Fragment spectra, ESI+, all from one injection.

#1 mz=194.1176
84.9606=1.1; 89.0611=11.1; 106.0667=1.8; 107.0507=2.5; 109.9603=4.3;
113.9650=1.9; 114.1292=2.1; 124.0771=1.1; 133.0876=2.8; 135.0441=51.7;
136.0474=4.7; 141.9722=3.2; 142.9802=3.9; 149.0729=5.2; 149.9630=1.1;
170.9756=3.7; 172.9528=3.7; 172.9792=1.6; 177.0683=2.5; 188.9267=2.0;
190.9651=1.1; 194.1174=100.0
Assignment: Ion formula C11H16NO2+; adduct and structure open. Observed at 2.0 min.
Peaks: 107.0507: C7H7O+ loss of C4H9NO | 135.0441: C8H7O2+ loss of C3H9N | 194.1174: precursor

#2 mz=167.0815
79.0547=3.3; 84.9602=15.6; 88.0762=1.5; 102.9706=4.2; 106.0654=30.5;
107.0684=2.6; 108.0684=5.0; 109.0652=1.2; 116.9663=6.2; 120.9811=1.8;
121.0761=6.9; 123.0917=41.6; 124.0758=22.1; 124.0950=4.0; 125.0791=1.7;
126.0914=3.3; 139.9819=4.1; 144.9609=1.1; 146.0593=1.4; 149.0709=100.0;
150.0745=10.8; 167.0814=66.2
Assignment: C8H11N2O2+; most likely C8H10N2O2 as [M+H]+. No structure assigned. Observed at 2.0 min.
Peaks: 106.0654: C7H8N+ loss of CH3NO2 | 121.0761: C7H9N2+ loss of CH2O2 | 123.0917: C7H11N2+ loss of CO2 | 124.0758: C7H10NO+ loss of HNCO | 149.0709: C8H9N2O+ loss of H2O | 167.0814: precursor

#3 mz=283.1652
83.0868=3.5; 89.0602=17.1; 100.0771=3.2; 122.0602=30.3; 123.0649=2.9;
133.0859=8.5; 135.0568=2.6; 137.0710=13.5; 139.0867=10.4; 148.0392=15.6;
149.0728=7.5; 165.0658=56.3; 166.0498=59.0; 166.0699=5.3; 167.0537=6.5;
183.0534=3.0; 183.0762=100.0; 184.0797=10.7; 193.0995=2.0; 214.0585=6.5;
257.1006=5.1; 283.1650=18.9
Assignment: Ion formula C14H23N2O4+; adduct and structure open. Observed at 2.0 min.
Peaks: 122.0602: C7H8NO+ | 137.0710: C7H9N2O+ | 139.0867: C7H11N2O+ | 148.0392: C8H6NO2+ | 149.0728: C8H9N2O+ | 165.0658: C8H9N2O2+ | 166.0498: C8H8NO3+ | 183.0762: C8H11N2O3+ | 283.1650: precursor

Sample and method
Organism: Homo sapiens
Mass spectrometer: Q Exactive
Preparation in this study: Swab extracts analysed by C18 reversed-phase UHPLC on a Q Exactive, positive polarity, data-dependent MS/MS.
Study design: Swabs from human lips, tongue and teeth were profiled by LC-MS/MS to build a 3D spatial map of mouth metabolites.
Material: mouth swab
Method: C18 RP-UHPLC, Q Exactive, positive mode
Title: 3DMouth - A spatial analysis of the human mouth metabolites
Keywords: Human, Swab, Mouth, Teeth
